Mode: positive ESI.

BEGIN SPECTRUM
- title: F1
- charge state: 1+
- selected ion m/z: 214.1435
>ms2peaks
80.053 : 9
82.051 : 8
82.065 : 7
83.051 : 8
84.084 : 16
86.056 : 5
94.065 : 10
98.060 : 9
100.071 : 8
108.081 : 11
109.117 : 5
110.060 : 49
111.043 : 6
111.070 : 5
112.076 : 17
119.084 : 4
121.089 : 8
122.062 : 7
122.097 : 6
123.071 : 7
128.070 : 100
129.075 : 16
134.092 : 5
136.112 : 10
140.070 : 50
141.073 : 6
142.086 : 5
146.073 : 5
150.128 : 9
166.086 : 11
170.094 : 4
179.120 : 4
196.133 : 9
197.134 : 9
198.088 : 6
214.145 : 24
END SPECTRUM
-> The ion is C11H20NO3+. Elutes at 3.7 min.
Peaks: 82.065 C5H8N+; 94.065 C6H8N+; 98.060 C5H8NO+; 108.081 C7H10N+; 110.060 C6H8NO+; 112.076 C6H10NO+; 122.097 C8H12N+ (C3H8O3 lost); 128.070 C6H10NO2+ (C5H10O lost); 136.112 C9H14N+ (C2H6O3 lost); 140.070 C7H10NO2+ (C4H10O lost); 142.086 C7H12NO2+ (C4H8O lost); 150.128 C10H16N+ (CH2O2 + H2O lost); 166.086 C9H12NO2+ (C2H8O lost); 196.133 C11H18NO2+ (H2O lost); 214.145 precursor

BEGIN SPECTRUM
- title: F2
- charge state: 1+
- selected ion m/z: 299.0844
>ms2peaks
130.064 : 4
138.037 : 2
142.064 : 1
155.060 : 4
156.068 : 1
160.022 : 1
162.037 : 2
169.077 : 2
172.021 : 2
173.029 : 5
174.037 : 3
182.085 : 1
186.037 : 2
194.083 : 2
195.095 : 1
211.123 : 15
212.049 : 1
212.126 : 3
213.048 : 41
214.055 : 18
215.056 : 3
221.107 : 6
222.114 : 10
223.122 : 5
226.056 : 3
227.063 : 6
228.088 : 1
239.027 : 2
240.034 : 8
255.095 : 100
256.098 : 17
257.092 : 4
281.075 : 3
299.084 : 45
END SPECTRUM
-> Ion formula probably C16H15N2O2S+. Elutes at 3.1 min.
Peaks: 211.123 C14H15N2+ (C2O2S lost); 213.048 C12H9N2S+ (C4H6O2 lost); 214.055 C12H10N2S+•; 221.107 C15H13N2+ (CH2O2S lost); 222.114 C15H14N2+•; 223.122 C15H15N2+ (CO2S lost); 227.063 C13H11N2S+ (C3H4O2 lost); 255.095 C15H15N2S+ (CO2 lost); 299.084 precursor

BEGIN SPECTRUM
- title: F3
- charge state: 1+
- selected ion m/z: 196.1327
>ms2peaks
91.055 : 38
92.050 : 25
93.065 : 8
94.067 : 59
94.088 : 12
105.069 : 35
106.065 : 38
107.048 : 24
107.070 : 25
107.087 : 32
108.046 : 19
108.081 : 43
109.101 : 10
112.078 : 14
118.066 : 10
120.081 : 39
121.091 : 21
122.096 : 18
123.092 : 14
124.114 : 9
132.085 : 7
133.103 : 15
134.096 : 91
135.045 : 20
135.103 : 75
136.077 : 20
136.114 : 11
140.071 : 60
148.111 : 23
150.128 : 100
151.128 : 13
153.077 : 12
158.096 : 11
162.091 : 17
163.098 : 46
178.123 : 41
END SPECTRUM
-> The ion is C11H18NO2+. Elutes at 2.7 min.
Peaks: 91.055 C7H7+; 92.050 C6H6N+; 105.069 C8H9+ (C3H9NO2 lost); 106.065 C7H8N+ (C4H10O2 lost); 108.081 C7H10N+ (C4H8O2 lost); 109.101 C8H13+ (C3H5NO2 lost); 118.066 C8H8N+ (C3H10O2 lost); 120.081 C8H10N+ (C3H8O2 lost); 122.096 C8H12N+ (C3H6O2 lost); 134.096 C9H12N+ (C2H6O2 lost); 135.103 C9H13N+•; 140.071 C7H10NO2+ (C4H8 lost); 148.111 C10H14N+ (CH4O2 lost); 150.128 C10H16N+ (CH2O2 lost); 153.077 C8H11NO2+•; 162.091 C10H12NO+ (CH6O lost); 163.098 C10H13NO+•; 178.123 C11H16NO+ (H2O lost)

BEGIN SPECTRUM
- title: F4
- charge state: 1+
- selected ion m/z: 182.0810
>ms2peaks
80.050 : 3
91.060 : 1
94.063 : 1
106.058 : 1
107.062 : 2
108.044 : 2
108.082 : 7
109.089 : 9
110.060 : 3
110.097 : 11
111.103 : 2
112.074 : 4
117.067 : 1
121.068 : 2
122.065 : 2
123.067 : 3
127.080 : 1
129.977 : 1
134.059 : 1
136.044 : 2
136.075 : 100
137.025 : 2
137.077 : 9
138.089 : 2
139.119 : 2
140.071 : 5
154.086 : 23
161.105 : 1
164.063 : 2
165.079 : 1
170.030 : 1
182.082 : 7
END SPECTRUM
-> Ion C9H12NO3+, likely [M+H]+ of C9H11NO3; structure open. Elutes at 0.9 min.
Structure candidates for C9H11NO3 [M+H]+, most likely first: 3-Hydroxyphenylalanine, NC(Cc1cccc(O)c1)C(=O)O: 11%; something else: 89%
Peaks: 110.097 C7H12N+ (C2O3 lost); 136.075 C8H10NO+ (CH2O2 lost); 140.071 C7H10NO2+ (C2H2O lost); 154.086 C8H12NO2+ (CO lost); 182.082 precursor

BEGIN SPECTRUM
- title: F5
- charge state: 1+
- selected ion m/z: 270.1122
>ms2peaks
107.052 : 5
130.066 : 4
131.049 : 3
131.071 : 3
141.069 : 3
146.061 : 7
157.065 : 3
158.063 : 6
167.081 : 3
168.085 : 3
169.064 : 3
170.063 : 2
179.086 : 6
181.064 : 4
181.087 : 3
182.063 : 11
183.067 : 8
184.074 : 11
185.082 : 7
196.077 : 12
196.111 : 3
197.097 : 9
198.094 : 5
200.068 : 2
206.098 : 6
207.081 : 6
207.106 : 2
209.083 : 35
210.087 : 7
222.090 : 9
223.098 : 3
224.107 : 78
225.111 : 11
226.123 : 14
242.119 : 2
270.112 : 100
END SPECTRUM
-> Ion C16H16NO3+, likely [M+H]+ of C16H15NO3; structure open. Elutes at 1.1 min.
Peaks: 130.066 C9H8N+; 141.069 C11H9+; 146.061 C9H8NO+; 179.086 C14H11+ (C2H5NO3 lost); 181.064 C13H9O+ (C3H7NO2 lost); 183.067 C12H9NO+•; 197.097 C14H13O+ (C2H3NO2 lost); 207.081 C15H11O+ (CH5NO2 lost); 209.083 C14H11NO+•; 222.090 C15H12NO+ (CH4O2 lost); 224.107 C15H14NO+ (CH2O2 lost); 226.123 C15H16NO+ (CO2 lost); 270.112 precursor

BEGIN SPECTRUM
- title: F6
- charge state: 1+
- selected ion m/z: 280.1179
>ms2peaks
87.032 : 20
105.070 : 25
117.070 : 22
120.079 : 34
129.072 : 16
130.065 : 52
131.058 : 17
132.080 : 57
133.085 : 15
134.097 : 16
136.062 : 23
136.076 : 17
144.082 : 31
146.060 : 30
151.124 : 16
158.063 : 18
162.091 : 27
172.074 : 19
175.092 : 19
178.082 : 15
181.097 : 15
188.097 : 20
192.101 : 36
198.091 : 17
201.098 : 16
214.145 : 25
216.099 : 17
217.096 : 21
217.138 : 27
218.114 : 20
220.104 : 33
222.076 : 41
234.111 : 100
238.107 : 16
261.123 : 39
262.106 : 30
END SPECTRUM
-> The ion is C14H18NO5+. Elutes at 0.5 min.
Peaks: 105.070 C8H9+; 117.070 C9H9+; 130.065 C9H8N+; 132.080 C9H10N+; 134.097 C9H12N+; 136.076 C8H10NO+; 144.082 C10H10N+; 146.060 C9H8NO+; 162.091 C10H12NO+; 192.101 C11H14NO2+ (C3H4O3 lost); 198.091 C13H12NO+ (CH6O4 lost); 222.076 C11H12NO4+ (C3H6O lost); 234.111 C13H16NO3+ (CH2O2 lost); 238.107 C12H16NO4+ (C2H2O lost)

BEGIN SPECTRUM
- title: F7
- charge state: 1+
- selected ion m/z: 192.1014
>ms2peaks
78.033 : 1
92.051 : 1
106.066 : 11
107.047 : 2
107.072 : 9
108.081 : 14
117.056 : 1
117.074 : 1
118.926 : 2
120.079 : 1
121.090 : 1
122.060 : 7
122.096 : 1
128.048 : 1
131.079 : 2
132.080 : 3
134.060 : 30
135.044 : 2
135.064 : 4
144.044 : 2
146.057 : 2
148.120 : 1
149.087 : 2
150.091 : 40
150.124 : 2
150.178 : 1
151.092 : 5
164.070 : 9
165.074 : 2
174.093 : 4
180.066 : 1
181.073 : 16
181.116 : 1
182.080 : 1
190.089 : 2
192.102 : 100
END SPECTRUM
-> The ion is C11H14NO2+. Elutes at 2.2 min.
Peaks: 107.072 C7H9N+•; 108.081 C7H10N+ (C4H4O2 lost); 122.060 C7H8NO+ (C4H6O lost); 134.060 C8H8NO+ (C3H6O lost); 135.044 C8H7O2+ (C3H7N lost); 150.091 C9H12NO+ (C2H2O lost); 164.070 C9H10NO2+ (C2H4 lost); 192.102 precursor

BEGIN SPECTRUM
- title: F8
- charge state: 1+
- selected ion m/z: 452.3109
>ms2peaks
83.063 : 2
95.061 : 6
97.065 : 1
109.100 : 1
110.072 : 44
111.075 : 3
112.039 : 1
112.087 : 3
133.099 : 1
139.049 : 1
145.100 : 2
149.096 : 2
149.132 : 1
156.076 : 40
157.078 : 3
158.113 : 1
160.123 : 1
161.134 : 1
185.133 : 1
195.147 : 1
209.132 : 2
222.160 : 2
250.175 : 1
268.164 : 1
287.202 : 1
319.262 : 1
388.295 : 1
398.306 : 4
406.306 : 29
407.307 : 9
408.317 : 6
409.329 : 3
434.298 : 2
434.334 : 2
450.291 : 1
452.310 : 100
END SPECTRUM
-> Ion C24H42N3O5+, likely [M+H]+ of C24H41N3O5; structure open. Class: Carboxylic acids and derivatives. Elutes at 4.3 min.
Structure candidates for C24H41N3O5 [M+H]+, most likely first: O=C(O)CCCCCCCCCCCCCCCCC(=O)NC(Cc1cnc[nH]1)C(=O)O (in silico): 12%; O=C(CCCCCCCC1OC1CCCCCCCCO)NC(Cc1cnc[nH]1)C(=O)O (in silico): 4%; something else: 84%
Peaks: 95.061 C5H7N2+; 110.072 C5H8N3+; 112.087 C5H10N3+; 149.096 C10H13O+; 156.076 C6H10N3O2+; 209.132 C16H17+; 222.160 C12H20N3O+; 406.306 C23H40N3O3+ (CH2O2 lost); 452.310 precursor

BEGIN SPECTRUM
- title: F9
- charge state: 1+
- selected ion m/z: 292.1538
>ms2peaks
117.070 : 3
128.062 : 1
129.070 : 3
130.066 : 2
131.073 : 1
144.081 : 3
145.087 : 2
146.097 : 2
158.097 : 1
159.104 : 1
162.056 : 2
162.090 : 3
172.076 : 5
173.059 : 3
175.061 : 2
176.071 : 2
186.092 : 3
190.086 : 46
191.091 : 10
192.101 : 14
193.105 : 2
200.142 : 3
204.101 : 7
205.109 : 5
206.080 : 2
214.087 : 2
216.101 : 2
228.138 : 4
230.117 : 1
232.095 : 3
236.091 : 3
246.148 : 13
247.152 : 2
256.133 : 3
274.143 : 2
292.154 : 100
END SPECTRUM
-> Ion C16H22NO4+, likely [M+H]+ of C16H21NO4; structure open. Elutes at 0.5 min.
Peaks: 117.070 C9H9+; 129.070 C10H9+; 144.081 C10H10N+; 146.097 C10H12N+; 172.076 C11H10NO+; 173.059 C11H9O2+; 186.092 C12H12NO+; 190.086 C11H12NO2+; 192.101 C11H14NO2+; 200.142 C14H18N+ (C2H4O4 lost); 204.101 C12H14NO2+ (C4H8O2 lost); 205.109 C12H15NO2+•; 216.101 C13H14NO2+ (C3H8O2 lost); 228.138 C15H18NO+ (CH2O2 + H2O lost); 236.091 C12H14NO4+ (C4H8 lost); 246.148 C15H20NO2+ (CH2O2 lost); 256.133 C16H18NO2+ (2 H2O lost); 274.143 C16H20NO3+ (H2O lost); 292.154 precursor

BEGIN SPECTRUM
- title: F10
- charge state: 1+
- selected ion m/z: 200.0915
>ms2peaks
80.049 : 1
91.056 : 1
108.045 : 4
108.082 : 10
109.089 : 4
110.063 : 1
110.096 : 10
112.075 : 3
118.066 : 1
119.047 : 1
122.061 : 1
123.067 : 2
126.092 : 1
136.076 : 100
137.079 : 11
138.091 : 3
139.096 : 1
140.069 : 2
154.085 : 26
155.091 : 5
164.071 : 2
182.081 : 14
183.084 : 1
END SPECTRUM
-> Ion C9H14NO4+, likely [M+H]+ of C9H13NO4; structure open. Elutes at 0.8 min.
Peaks: 108.045 C6H6NO+ (C3H8O3 lost); 110.096 C7H12N+ (C2H2O4 lost); 136.076 C8H10NO+ (CH2O2 + H2O lost); 154.085 C8H12NO2+ (CH2O2 lost); 182.081 C9H12NO3+ (H2O lost)

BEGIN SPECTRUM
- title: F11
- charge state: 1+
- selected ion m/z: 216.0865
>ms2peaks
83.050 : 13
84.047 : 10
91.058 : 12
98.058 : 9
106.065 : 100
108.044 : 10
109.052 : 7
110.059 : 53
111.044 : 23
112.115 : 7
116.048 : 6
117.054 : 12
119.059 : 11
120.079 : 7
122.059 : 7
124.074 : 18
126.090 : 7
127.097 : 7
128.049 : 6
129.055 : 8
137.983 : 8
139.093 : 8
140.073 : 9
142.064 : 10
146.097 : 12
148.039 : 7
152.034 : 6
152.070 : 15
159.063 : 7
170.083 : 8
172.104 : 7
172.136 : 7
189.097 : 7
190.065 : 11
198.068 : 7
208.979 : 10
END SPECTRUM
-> The ion is C9H14NO5+. Elutes at 0.7 min.
Peaks: 106.065 C7H8N+; 108.044 C6H6NO+; 110.059 C6H8NO+; 111.044 C6H7O2+; 117.054 C5H9O3+ (C4H5NO2 lost); 129.055 C6H9O3+ (C3H5NO2 lost); 148.039 C8H6NO2+ (CH8O3 lost); 152.034 C7H6NO3+ (C2H8O2 lost); 152.070 C8H10NO2+ (CH2O2 + H2O lost)

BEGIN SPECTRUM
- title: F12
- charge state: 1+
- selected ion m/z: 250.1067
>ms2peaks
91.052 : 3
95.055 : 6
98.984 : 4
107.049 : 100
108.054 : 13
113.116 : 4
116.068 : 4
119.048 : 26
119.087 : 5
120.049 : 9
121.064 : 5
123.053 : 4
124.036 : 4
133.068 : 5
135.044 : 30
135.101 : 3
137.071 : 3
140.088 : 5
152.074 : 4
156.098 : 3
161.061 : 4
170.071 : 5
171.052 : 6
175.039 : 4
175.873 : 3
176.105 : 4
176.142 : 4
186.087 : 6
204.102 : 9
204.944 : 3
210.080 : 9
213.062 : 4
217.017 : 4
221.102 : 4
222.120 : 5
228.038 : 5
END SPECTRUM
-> The ion is C13H16NO4+. Elutes at 3.6 min.
Peaks: 107.049 C7H7O+; 121.064 C8H9O+; 135.044 C8H7O2+; 204.102 C12H14NO2+ (CH2O2 lost)

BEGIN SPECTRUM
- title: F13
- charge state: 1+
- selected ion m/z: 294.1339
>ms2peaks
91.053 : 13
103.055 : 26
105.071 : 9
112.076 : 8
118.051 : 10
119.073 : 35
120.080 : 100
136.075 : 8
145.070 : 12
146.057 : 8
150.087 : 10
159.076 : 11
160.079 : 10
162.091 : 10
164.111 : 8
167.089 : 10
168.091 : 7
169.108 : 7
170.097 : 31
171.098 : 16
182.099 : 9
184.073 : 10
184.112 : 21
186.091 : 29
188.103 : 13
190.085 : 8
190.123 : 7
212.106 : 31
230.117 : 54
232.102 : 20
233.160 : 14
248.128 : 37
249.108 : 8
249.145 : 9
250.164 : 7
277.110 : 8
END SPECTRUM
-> The ion is C15H20NO5+. Elutes at 1.2 min.
Peaks: 91.053 C7H7+; 103.055 C8H7+; 112.076 C6H10NO+; 118.051 C4H8NO3+; 119.073 C8H9N+•; 120.080 C8H10N+; 136.075 C8H10NO+; 162.091 C10H12NO+; 170.097 C12H12N+; 184.073 C9H12O4+•; 184.112 C13H14N+; 186.091 C12H12NO+; 190.085 C11H12NO2+; 190.123 C12H16NO+; 212.106 C14H14NO+ (CH6O4 lost); 230.117 C14H16NO2+ (CH2O2 + H2O lost); 248.128 C14H18NO3+ (CH2O2 lost)

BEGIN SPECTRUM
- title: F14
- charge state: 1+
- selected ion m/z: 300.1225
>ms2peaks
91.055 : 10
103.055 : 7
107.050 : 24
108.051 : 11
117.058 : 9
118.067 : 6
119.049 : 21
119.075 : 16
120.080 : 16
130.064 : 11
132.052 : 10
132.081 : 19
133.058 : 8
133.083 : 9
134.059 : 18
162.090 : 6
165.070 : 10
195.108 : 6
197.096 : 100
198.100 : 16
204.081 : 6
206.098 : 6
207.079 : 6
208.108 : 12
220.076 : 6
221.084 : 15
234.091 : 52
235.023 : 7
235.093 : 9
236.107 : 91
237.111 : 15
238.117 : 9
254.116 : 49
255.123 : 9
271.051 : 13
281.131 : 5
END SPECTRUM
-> Ion C17H18NO4+, likely [M+H]+ of C17H17NO4; structure open. Elutes at 2.8 min.
Peaks: 103.055 C8H7+; 119.049 C8H7O+; 130.064 C9H8N+; 132.081 C9H10N+; 165.070 C13H9+; 197.096 C14H13O+; 204.081 C15H10N+ (C2H8O4 lost); 220.076 C15H10NO+ (C2H8O3 lost); 221.084 C15H11NO+•; 234.091 C16H12NO+ (CH6O3 lost); 236.107 C16H14NO+ (CH2O2 + H2O lost)

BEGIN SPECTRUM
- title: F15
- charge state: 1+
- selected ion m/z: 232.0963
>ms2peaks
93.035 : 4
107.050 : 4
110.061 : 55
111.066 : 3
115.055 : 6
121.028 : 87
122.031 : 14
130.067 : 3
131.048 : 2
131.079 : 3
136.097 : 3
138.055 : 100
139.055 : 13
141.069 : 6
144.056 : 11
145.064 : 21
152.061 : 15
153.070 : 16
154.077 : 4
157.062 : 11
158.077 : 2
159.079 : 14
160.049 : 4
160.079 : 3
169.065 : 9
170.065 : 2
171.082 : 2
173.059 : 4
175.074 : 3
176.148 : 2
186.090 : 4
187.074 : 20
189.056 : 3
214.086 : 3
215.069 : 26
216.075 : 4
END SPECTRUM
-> Ion C13H14NO3+, likely [M+H]+ of C13H13NO3; structure open. Elutes at 3.0 min.
Structure candidates for C13H13NO3 [M+H]+, most likely first: O=C1NCCC=C1CC(=O)c1ccc(O)cc1: 33%; O=C1OC(c2ccc(O)cc2)C2=C1NCCC2: 3%; something else: 64%
Peaks: 115.055 C9H7+; 121.028 C7H5O2+; 138.055 C7H8NO2+ (C6H6O lost); 141.069 C11H9+ (C2H5NO3 lost); 144.056 C10H8O+•; 153.070 C12H9+ (CH5NO3 lost); 169.065 C12H9O+ (CH5NO2 lost); 173.059 C11H9O2+ (C2H5NO lost); 186.090 C12H12NO+ (CH2O2 lost); 187.074 C12H11O2+ (CH3NO lost); 215.069 C13H11O3+ (NH3 lost)

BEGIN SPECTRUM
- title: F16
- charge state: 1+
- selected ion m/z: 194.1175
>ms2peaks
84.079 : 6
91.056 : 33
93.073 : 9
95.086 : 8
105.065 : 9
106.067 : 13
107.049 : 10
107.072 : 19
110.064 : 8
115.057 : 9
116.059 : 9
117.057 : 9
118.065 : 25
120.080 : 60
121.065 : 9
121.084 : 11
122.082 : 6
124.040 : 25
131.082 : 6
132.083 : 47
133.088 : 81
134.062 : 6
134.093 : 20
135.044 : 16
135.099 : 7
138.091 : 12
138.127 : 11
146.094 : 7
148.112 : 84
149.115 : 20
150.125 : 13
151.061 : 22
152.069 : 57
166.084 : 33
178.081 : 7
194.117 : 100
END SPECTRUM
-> Ion C11H16NO2+, likely [M+H]+ of C11H15NO2; structure open. Elutes at 4.5 min.
Peaks: 95.086 C7H11+ (C4H5NO2 lost); 107.049 C7H7O+ (C4H9NO lost); 107.072 C7H9N+•; 117.057 C8H7N+•; 118.065 C8H8N+ (C3H8O2 lost); 120.080 C8H10N+ (C3H6O2 lost); 121.065 C8H9O+ (C3H7NO lost); 124.040 C6H6NO2+ (C5H10 lost); 135.044 C8H7O2+ (C3H9N lost); 138.091 C8H12NO+ (C3H4O lost); 138.127 C9H16N+ (C2O2 lost); 148.112 C10H14N+ (CH2O2 lost); 194.117 precursor

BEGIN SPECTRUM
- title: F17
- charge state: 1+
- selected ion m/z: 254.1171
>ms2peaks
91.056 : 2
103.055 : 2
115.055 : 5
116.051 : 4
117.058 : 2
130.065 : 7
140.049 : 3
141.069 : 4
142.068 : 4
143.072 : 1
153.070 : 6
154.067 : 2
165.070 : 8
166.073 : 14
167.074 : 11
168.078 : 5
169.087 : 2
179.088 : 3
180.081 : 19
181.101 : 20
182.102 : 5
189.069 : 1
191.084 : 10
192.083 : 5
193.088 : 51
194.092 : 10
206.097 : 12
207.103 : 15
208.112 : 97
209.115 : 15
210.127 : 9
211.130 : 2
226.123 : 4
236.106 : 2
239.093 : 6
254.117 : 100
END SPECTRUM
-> The ion is C16H16NO2+. Elutes at 1.7 min.
Peaks: 115.055 C9H7+; 130.065 C9H8N+; 141.069 C11H9+; 153.070 C12H9+; 165.070 C13H9+ (C3H7NO2 lost); 180.081 C13H10N+ (C3H6O2 lost); 181.101 C14H13+ (C2H3NO2 lost); 193.088 C14H11N+•; 206.097 C15H12N+ (CH4O2 lost); 207.103 C15H13N+•; 208.112 C15H14N+ (CH2O2 lost); 210.127 C15H16N+ (CO2 lost); 226.123 C15H16NO+ (CO lost); 254.117 precursor

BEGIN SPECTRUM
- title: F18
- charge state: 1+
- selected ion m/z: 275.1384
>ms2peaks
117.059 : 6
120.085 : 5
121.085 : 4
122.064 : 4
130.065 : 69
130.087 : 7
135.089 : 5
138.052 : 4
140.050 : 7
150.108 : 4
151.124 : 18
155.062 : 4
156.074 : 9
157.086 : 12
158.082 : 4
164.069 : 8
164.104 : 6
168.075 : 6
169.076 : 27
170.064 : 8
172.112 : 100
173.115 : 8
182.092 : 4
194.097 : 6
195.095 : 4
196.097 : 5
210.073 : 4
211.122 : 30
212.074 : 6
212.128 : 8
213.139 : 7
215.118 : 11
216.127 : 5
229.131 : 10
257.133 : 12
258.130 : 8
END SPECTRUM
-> Ion C15H19N2O3+, likely [M+H]+ of C15H18N2O3; structure open. Elutes at 2.9 min.
Peaks: 130.065 C9H8N+; 140.050 C10H6N+; 151.124 C9H15N2+; 157.086 C8H13O3+; 169.076 C11H9N2+; 172.112 C12H14N+; 194.097 C14H12N+ (CH7NO3 lost); 196.097 C10H14NO3+ (C5H5N lost); 211.122 C14H15N2+ (CH2O2 + H2O lost); 213.139 C14H17N2+ (CH2O3 lost); 215.118 C13H15N2O+ (C2H4O2 lost)

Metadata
Species: Mus musculus
Mass spectrometer: impact
Run details: material: caecum tissue; method: C18 RP-UHPLC, Bruker Maxis Impact, positive ESI; extract: methanol-water (1:1); health: healthy
Study: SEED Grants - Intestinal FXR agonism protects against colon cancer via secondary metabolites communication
